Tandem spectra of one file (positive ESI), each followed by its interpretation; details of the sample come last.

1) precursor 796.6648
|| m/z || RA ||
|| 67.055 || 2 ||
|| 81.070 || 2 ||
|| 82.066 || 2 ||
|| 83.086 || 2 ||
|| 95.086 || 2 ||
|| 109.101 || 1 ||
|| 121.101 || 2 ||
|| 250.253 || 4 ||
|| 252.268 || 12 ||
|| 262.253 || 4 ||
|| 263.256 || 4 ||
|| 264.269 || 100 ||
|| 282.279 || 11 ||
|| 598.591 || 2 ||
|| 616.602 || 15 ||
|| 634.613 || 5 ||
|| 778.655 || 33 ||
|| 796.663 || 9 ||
Fragments are those of a hexosylceramide. Mass fits HexCer 18:1;O2/23:1, C47H89NO8, as [M+H]+. Eluted at 19.5 min.
Peaks: 262.253 = C18H32N+; 264.269 = C18H34N+; 796.663 = precursor

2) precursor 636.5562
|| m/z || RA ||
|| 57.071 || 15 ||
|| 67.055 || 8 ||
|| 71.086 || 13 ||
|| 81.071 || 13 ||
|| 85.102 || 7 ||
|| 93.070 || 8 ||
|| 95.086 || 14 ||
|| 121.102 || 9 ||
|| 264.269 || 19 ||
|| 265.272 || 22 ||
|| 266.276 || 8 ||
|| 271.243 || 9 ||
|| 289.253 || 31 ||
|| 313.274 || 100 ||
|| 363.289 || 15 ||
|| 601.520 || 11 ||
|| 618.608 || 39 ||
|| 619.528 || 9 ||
Fragments are those of a diacylglycerol. Mass fits DG 16:0_20:3, C39H70O5, as [M+NH4]+. Eluted at 19.6 min.
Peaks: 57.071 = C4H9+; 67.055 = C5H7+; 71.086 = C5H11+; 81.071 = C6H9+; 85.102 = C6H13+; 93.070 = C7H9+; 95.086 = C7H11+; 121.102 = C9H13+; 264.269 = C18H34N+; 271.243 = C20H31+; 289.253 = C20H33O+; 601.520 = C39H69O4+ (loss of H2O + NH3)

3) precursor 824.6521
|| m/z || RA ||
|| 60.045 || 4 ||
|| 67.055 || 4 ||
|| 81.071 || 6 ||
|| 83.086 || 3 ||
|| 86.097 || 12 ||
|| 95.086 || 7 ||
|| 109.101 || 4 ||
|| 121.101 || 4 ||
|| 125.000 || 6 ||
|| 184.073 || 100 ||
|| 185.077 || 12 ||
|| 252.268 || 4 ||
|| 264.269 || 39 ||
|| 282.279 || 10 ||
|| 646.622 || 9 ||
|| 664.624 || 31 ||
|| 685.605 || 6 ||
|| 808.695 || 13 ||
ether phosphatidylcholine; PC O-40:4; C48H90NO7P; [M+H]+. Eluted at 19.5 min.
Peaks: 67.055 = C5H7+; 81.071 = C6H9+; 86.097 = C5H12N+; 95.086 = C7H11+; 109.101 = C8H13+; 125.000 = C2H6O4P+; 264.269 = C18H34N+; 282.279 = C18H36NO+

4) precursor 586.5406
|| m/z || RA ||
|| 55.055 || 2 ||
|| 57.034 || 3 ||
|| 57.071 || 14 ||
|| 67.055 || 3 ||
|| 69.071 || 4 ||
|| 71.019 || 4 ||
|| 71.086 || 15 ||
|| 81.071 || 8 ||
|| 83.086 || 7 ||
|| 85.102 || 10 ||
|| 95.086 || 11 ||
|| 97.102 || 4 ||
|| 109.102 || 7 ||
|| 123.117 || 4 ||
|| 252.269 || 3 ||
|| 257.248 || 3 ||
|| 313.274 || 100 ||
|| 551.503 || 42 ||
Fragments are those of a diacylglycerol. Mass fits DG 16:0_16:0, C35H68O5, as [M+NH4]+. Eluted at 19.6 min.
Peaks: 57.071 = C4H9+; 69.071 = C5H9+; 71.086 = C5H11+; 81.071 = C6H9+; 83.086 = C6H11+; 85.102 = C6H13+; 95.086 = C7H11+; 109.102 = C8H13+; 313.274 = C19H37O3+; 551.503 = C35H67O4+ (loss of H2O + NH3)

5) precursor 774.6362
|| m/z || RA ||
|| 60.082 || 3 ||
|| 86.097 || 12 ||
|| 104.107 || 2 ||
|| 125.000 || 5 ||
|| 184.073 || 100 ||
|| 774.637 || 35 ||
[M+H]+ of PC O-36:1, C44H88NO7P (rule-based lipid annotation). Eluted at 19.7 min.
Peaks: 86.097 = C5H12N+; 125.000 = C2H6O4P+; 774.637 = precursor

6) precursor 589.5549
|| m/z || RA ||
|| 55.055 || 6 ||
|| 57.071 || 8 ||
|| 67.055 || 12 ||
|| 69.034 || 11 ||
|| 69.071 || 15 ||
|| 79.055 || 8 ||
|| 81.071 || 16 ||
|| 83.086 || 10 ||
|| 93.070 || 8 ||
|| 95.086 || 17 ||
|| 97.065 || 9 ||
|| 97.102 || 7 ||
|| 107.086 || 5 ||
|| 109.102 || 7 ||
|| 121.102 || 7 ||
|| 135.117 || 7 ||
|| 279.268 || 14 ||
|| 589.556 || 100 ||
Best ion formula, uncertain: C39H73O3+. Confidence 0.89. Eluted at 19.5 min.
Peaks: 55.055 = C4H7+; 57.071 = C4H9+; 67.055 = C5H7+; 69.034 = C4H5O+; 69.071 = C5H9+; 79.055 = C6H7+; 81.071 = C6H9+; 83.086 = C6H11+; 93.070 = C7H9+; 95.086 = C7H11+; 97.065 = C6H9O+; 97.102 = C7H13+; 107.086 = C8H11+; 109.102 = C8H13+; 121.102 = C9H13+; 135.117 = C10H15+; 279.268 = C19H35O+; 589.556 = precursor

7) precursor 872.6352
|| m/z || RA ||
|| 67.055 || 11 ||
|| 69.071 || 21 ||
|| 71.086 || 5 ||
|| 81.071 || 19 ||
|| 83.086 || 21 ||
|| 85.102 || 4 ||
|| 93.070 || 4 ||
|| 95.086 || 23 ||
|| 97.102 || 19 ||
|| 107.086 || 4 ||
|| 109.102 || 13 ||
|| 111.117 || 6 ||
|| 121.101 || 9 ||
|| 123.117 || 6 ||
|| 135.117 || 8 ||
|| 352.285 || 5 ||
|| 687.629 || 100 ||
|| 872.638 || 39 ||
Fragments are those of a phosphatidylserine. Mass fits PS 42:2, C48H90NO10P, as [M+H]+. Eluted at 19.5 min.
Peaks: 67.055 = C5H7+; 69.071 = C5H9+; 71.086 = C5H11+; 81.071 = C6H9+; 83.086 = C6H11+; 93.070 = C7H9+; 95.086 = C7H11+; 97.102 = C7H13+; 109.102 = C8H13+; 111.117 = C8H15+; 121.101 = C9H13+; 123.117 = C9H15+; 135.117 = C10H15+; 352.285 = C21H38NO3+; 687.629 = C45H83O4+; 872.638 = precursor

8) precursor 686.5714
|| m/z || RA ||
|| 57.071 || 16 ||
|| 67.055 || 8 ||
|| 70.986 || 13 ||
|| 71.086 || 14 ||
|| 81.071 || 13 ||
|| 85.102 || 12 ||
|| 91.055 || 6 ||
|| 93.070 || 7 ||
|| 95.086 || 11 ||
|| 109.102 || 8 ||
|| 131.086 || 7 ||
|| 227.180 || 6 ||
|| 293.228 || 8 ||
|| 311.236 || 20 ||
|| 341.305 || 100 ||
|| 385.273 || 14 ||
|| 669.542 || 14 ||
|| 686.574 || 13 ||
Lipid: DG 18:0_22:6 (C43H72O5, [M+NH4]+). Chain lengths come from the fragments; sn-positions and double-bond positions are open. Eluted at 19.5 min.
Peaks: 57.071 = C4H9+; 67.055 = C5H7+; 71.086 = C5H11+; 81.071 = C6H9+; 85.102 = C6H13+; 91.055 = C7H7+; 93.070 = C7H9+; 95.086 = C7H11+; 109.102 = C8H13+; 131.086 = C10H11+; 227.180 = C17H23+; 293.228 = C22H29+; 341.305 = C21H41O3+; 686.574 = precursor

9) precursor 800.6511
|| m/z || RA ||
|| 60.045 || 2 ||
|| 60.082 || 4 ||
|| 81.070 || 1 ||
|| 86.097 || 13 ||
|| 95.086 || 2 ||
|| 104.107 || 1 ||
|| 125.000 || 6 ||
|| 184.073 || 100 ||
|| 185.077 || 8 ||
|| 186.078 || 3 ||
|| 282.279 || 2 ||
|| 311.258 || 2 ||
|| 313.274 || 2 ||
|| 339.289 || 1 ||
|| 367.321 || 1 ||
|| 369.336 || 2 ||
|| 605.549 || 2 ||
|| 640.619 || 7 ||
Lipid: PC O-38:2 (C46H90NO7P, [M+H]+). Eluted at 19.5 min.
Peaks: 86.097 = C5H12N+; 125.000 = C2H6O4P+

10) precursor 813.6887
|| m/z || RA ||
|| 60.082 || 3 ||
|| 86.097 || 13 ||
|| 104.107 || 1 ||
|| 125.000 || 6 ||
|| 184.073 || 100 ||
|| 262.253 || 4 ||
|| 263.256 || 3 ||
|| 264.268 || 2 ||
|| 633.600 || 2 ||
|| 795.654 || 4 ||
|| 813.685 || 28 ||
Lipid SM 42:2;O2 (C47H93N2O6P, [M+H]+); chains and positions are not fixed. Confidence 0.98. Eluted at 19.6 min.
Peaks: 86.097 = C5H12N+; 125.000 = C2H6O4P+; 262.253 = C18H32N+; 813.685 = precursor

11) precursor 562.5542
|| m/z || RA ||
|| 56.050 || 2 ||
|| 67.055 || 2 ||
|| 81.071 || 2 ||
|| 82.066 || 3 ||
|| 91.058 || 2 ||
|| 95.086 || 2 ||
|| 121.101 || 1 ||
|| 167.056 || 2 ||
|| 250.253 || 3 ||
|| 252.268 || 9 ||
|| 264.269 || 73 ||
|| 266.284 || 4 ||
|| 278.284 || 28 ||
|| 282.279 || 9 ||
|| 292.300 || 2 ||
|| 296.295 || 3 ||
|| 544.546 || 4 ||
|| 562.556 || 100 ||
Ion formula C37H72NO2+; adduct and structure open. Likely class: Sphingolipids. Confidence 1.00. Eluted at 19.6 min.
Peaks: 82.066 = C5H8N+; 264.269 = C18H34N+; 278.284 = C19H36N+; 282.279 = C18H36NO+; 544.546 = C37H70NO+ (loss of H2O); 562.556 = precursor

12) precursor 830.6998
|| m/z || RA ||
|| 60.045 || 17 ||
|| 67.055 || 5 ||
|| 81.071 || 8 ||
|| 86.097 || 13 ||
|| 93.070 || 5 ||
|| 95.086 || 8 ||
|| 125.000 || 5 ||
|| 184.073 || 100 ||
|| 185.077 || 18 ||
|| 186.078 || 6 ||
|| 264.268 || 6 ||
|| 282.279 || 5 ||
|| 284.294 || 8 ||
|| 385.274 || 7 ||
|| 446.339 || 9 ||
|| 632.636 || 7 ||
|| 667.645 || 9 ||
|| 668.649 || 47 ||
ether phosphatidylcholine; PC O-40:1; C48H96NO7P; [M+H]+. Eluted at 19.5 min.
Peaks: 60.045 = C2H6NO+; 67.055 = C5H7+; 81.071 = C6H9+; 86.097 = C5H12N+; 93.070 = C7H9+; 95.086 = C7H11+; 125.000 = C2H6O4P+; 282.279 = C18H36NO+; 446.339 = C24H49NO4P+; 632.636 = C42H82NO2+

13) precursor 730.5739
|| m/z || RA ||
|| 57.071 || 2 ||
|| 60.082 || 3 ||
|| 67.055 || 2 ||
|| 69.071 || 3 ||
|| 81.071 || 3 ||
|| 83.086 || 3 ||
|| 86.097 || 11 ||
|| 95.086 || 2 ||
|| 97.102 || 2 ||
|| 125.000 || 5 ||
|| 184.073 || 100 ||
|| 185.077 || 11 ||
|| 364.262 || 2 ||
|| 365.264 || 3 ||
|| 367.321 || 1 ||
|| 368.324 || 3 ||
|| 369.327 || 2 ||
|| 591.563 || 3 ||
Ion formula C41H81NO7P+; adduct and structure open. Likely class: Glycerophospholipids. Confidence 0.99. Eluted at 19.5 min.
Peaks: 86.097 = C5H12N+; 125.000 = C2H6O4P+

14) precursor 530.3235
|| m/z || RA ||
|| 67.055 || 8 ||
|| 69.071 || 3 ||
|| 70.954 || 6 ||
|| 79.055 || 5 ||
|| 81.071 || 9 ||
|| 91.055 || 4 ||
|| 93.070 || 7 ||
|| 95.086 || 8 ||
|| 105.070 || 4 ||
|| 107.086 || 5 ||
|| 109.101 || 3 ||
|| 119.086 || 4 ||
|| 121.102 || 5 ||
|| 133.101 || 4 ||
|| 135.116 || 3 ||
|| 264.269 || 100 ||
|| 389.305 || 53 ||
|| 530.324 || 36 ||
LPE 22:4, C27H48NO7P, [M+H]+; lysophosphatidylethanolamine by its class-specific fragments. Eluted at 19.4 min.
Peaks: 67.055 = C5H7+; 79.055 = C6H7+; 81.071 = C6H9+; 93.070 = C7H9+; 95.086 = C7H11+; 107.086 = C8H11+; 121.102 = C9H13+; 264.269 = C18H34N+; 389.305 = C25H41O3+; 530.324 = precursor

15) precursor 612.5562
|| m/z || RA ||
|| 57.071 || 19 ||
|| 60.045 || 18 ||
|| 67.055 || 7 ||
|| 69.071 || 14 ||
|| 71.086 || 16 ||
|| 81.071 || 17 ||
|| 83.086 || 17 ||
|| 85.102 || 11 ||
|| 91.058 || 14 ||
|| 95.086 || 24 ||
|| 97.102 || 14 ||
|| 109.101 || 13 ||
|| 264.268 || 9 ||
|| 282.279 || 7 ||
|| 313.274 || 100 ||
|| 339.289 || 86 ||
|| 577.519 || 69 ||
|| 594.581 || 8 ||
Ion formula C37H74NO5+; adduct and structure open. Likely class: Glycerolipids. Confidence 1.00. Eluted at 19.6 min.
Peaks: 57.071 = C4H9+; 67.055 = C5H7+; 69.071 = C5H9+; 71.086 = C5H11+; 81.071 = C6H9+; 83.086 = C6H11+; 85.102 = C6H13+; 95.086 = C7H11+; 97.102 = C7H13+; 109.101 = C8H13+; 282.279 = C18H36NO+; 313.274 = C19H37O3+; 339.289 = C21H39O3+; 577.519 = C37H69O4+ (loss of H2O + NH3)

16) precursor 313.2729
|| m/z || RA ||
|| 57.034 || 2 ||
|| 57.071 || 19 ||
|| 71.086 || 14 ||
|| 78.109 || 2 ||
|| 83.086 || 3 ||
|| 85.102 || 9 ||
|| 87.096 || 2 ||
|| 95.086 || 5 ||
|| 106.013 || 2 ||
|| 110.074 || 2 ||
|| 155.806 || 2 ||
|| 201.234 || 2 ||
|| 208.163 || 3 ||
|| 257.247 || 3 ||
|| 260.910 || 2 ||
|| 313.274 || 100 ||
Ion formula C19H37O3+; adduct and structure open. May be an in-source fragment. Confidence 0.95. Eluted at 19.6 min.
Peaks: 57.034 = C3H5O+; 57.071 = C4H9+; 71.086 = C5H11+; 83.086 = C6H11+; 85.102 = C6H13+; 95.086 = C7H11+; 257.247 = C16H33O2+ (loss of C3H4O); 313.274 = precursor

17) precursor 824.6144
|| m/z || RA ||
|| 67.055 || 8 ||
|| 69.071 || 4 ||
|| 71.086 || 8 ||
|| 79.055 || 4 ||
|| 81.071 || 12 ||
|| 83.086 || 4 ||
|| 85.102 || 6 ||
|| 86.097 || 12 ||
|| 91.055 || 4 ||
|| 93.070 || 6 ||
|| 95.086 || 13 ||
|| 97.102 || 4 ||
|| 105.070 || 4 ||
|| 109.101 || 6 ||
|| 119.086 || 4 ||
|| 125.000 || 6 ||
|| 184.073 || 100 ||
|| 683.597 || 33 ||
Ion formula C47H87NO8P+; adduct and structure open. Likely class: Glycerophospholipids. Confidence 0.96. Eluted at 19.5 min.
Peaks: 67.055 = C5H7+; 69.071 = C5H9+; 71.086 = C5H11+; 79.055 = C6H7+; 81.071 = C6H9+; 85.102 = C6H13+; 86.097 = C5H12N+; 91.055 = C7H7+; 93.070 = C7H9+; 95.086 = C7H11+; 105.070 = C8H9+; 109.101 = C8H13+; 125.000 = C2H6O4P+

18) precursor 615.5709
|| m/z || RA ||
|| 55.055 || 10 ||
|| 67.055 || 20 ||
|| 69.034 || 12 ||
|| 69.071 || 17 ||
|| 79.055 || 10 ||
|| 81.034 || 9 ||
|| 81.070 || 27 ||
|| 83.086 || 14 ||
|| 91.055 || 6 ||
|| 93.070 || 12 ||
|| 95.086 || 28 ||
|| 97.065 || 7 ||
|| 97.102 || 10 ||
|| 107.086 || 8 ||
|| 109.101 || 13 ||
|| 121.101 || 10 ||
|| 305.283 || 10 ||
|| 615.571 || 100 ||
Best ion formula, uncertain: C41H75O3+. Confidence 0.52. Eluted at 19.6 min.
Peaks: 55.055 = C4H7+; 67.055 = C5H7+; 69.034 = C4H5O+; 69.071 = C5H9+; 79.055 = C6H7+; 81.034 = C5H5O+; 81.070 = C6H9+; 83.086 = C6H11+; 91.055 = C7H7+; 93.070 = C7H9+; 95.086 = C7H11+; 97.065 = C6H9O+; 97.102 = C7H13+; 107.086 = C8H11+; 109.101 = C8H13+; 121.101 = C9H13+; 615.571 = precursor

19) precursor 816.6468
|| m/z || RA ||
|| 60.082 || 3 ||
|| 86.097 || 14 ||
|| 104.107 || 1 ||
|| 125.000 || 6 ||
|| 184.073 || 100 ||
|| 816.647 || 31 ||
phosphatidylcholine; PC 38:1; C46H90NO8P; [M+H]+. Eluted at 19.6 min.
Peaks: 86.097 = C5H12N+; 125.000 = C2H6O4P+; 816.647 = precursor

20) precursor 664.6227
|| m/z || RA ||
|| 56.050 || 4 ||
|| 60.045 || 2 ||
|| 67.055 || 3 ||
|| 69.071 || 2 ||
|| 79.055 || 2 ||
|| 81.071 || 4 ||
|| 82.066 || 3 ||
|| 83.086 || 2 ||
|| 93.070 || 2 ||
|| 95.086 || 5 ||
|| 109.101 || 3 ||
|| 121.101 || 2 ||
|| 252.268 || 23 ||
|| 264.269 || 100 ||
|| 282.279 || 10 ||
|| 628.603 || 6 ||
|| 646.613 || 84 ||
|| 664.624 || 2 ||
Likely formula C42H81NO4 ([M+H]+, ion C42H82NO4+). Confidence 0.93. Eluted at 19.7 min.
Peaks: 95.086 = C7H11+; 264.269 = C18H34N+; 628.603 = C42H78NO2+ (loss of 2 H2O); 646.613 = C42H80NO3+ (loss of H2O); 664.624 = precursor

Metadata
Sample origin: Mus musculus
Acquired on: Q Exactive
Preparation in this study: Mouse whole brain chloroform lipid extract diluted 3x; reverse phase LC, Q Exactive, positive electrospray, MS/MS with inclusion list at several collision energies.
Method: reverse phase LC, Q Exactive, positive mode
Genotype: wild type
Material: whole brain
Extract: chloroform lipid extract, 3x diluted
Project: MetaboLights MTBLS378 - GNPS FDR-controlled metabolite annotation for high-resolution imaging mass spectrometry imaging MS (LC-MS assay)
